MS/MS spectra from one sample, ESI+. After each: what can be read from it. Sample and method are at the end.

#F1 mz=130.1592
130.1591,100 (precursor)|119.9946,1|113.0796,1|
112.0759,19|103.0545,1|84.0814,4|
74.0972,37 (C4H12N+ (loss of C4H8))|72.0816,1|70.0659,1|
69.0706,1|69.0343,7|58.0739,1|
57.0707,47 (C4H9+ (loss of C4H11N))
What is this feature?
Ion formula C8H20N+; adduct and structure open. Class: Organonitrogen compounds. CE 27.5.

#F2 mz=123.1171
123.1171,35 (precursor)|121.1014,2|119.0193,13|
112.0397,4|101.0088,2|100.0248,1|
96.0449,7|95.0861,17 (C7H11+ (loss of C2H4))|95.0496,2|
93.0705,2|82.0739,3|81.0706,100 (C6H9+ (loss of C3H6))|
80.0502,14|79.0550,12 (C6H7+ (loss of C3H8))|69.0707,3|
67.0551,14 (C5H7+ (loss of C4H8))|57.0708,7 (C4H9+ (loss of C5H6))|55.0551,4
Best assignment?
Ion formula C9H15+; adduct and structure open. CE 27.5.

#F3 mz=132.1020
132.1020,2 (precursor)|87.1005,2|87.0270,3|
86.0971,100 (C5H12N+ (loss of CH2O2))|69.0707,14 (C5H9+ (loss of CH5NO2))|61.0115,2
What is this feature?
Ion C6H14NO2+, likely [M+H]+ of C6H13NO2; structure open. Class: Carboxylic acids and derivatives. CE 27.5.
Chance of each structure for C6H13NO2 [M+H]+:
  Isoleucine, CCC(C)C(N)C(=O)O 30%
  Leucine, CC(C)CC(N)C(=O)O 8%
  Norleucine, CCCCC(N)C(=O)O 5%
  something else 57%

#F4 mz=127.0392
127.0391,28 (precursor)|110.0323,3|109.0287,100 (C6H5O2+ (loss of H2O))|
100.0763,3|99.0446,11 (C5H7O2+ (loss of CO))|98.0364,2|
97.0290,8 (C5H5O2+ (loss of CH2O))|85.0289,4|84.0814,6|
83.0133,2|82.0656,5|81.0341,71 (C5H5O+ (loss of CH2O2))|
71.0500,7 (C4H7O+ (loss of C2O2))|69.0343,72 (C4H5O+ (loss of C2H2O2))|57.0342,4|
55.0187,11 (C3H3O+ (loss of C3H4O2))|53.0395,29 (C4H5+ (loss of C2H2O3))|53.0030,3
Identity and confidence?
Ion formula C6H7O3+; adduct and structure open. CE 27.5.

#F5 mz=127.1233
127.1232,4 (precursor)|122.0200,1|121.0164,2|
119.0191,1|110.0967,1|109.0287,5|
95.0132,1|85.0847,2|84.0815,100 (C5H10N+ (loss of C2H5N))|
82.0658,2|81.0342,4|70.0660,2|
69.0343,9|58.0660,12 (C3H8N+ (loss of C4H7N))|55.0551,1|
55.0188,1|53.0394,1
Identity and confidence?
Ion formula C7H15N2+; adduct and structure open. CE 27.5.

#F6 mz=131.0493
131.0492,15 (precursor)|105.0452,2|104.0580,2|
103.0546,100 (C8H7+ (loss of CO))|95.0496,4|77.0393,2
What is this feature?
Ion formula C9H7O+; adduct and structure open. CE 27.5.
Chance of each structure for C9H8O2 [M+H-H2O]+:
  Cinnamic acid, O=C(O)C=Cc1ccccc1 30%
  something else 70%

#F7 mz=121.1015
121.1014,54 (precursor)|119.0856,7|107.0735,5|
106.0783,6|106.0652,3|105.0703,66 (C8H9+ (loss of CH4))|
105.0453,14|103.0547,15|95.0497,22|
94.0740,3|93.0704,100 (C7H9+ (loss of C2H4))|93.0453,14|
91.0548,32 (C7H7+ (loss of C2H6))|81.0704,3|79.0550,47 (C6H7+ (loss of C3H6))|
77.0394,3|55.0549,8 (C4H7+ (loss of C5H6))|53.0394,7 (C4H5+ (loss of C5H8))
What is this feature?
Ion formula C9H13+; adduct and structure open. CE 27.5.
Chance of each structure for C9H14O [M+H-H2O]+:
  cyclonona-2,6-dien-1-ol, OC1C=CCCC=CCC1 6%
  nona-3,5,7-trien-2-ol, CC=CC=CC=CC(C)O 3%
  something else 91%

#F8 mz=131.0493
131.0492,13 (precursor)|113.0793,3|105.0450,2|
104.0580,3|103.0546,100 (C8H7+ (loss of CO))|95.0496,5|
77.0392,2|53.0394,1
Identity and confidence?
Ion formula C9H7O+; adduct and structure open. CE 27.5.

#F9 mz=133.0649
133.0649,100 (precursor)|131.0490,2|115.0546,4 (C9H7+ (loss of H2O))|
107.0495,1|106.0735,3|105.0703,89 (C8H9+ (loss of CO))|
105.0453,1|103.0547,8 (C8H7+ (loss of CH2O))|95.0497,3|
91.0548,2|79.0549,11 (C6H7+ (loss of C3H2O))|77.0393,1|
55.0187,3
Best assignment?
Ion formula C9H9O+; adduct and structure open. CE 27.5.

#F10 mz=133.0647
133.0648,100 (precursor)|131.0491,2|115.0546,4 (C9H7+ (loss of H2O))|
107.0496,1|106.0736,3|105.0703,82 (C8H9+ (loss of CO))|
105.0462,1|103.0546,8 (C8H7+ (loss of CH2O))|95.0497,2|
91.0546,1|79.0549,10 (C6H7+ (loss of C3H2O))|77.0393,1|
55.0187,4 (C3H3O+ (loss of C6H6))
What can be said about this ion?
Ion formula C9H9O+; adduct and structure open. CE 27.5.

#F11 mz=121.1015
121.1015,40 (precursor)|119.0858,8|106.0788,4|
105.0703,42 (C8H9+ (loss of CH4))|105.0453,7|103.0547,9|
95.0497,19|94.0738,3|93.0705,100 (C7H9+ (loss of C2H4))|
91.0548,40 (C7H7+ (loss of C2H6))|81.0706,4|80.0582,1|
79.0550,47 (C6H7+ (loss of C3H6))|77.0393,5 (C6H5+ (loss of C3H8))|67.0551,2|
55.0552,9 (C4H7+ (loss of C5H6))|53.0395,4 (C4H5+ (loss of C5H8))
Identity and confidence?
Ion formula C9H13+; adduct and structure open. CE 27.5.
Chance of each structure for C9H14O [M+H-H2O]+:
  cyclonona-2,6-dien-1-ol, OC1C=CCCC=CCC1 6%
  nona-3,5,7-trien-2-ol, CC=CC=CC=CC(C)O 3%
  something else 91%

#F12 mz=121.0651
121.0651,48 (precursor)|107.0735,3|105.0701,4|
105.0452,23|104.0581,3|103.0547,23 (C8H7+ (loss of H2O))|
95.0497,48 (C6H7O+ (loss of C2H2))|94.0739,4|93.0704,100 (C7H9+ (loss of CO))|
92.0583,2|91.0548,82 (C7H7+ (loss of CH2O))|81.0343,2|
79.0551,2|77.0393,14 (C6H5+ (loss of C2H4O))|65.0394,1|
55.0187,2|53.0395,12 (C4H5+ (loss of C4H4O))|51.0238,2
What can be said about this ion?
Ion formula C8H9O+; adduct and structure open. Class: Benzene and substituted derivatives. CE 27.5.

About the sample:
Study organism: Pinellia ternata
Acquired on: Q Exactive
Data set: Reference metabolome of Pinellia ternata, several tissues, redundant spectra removed
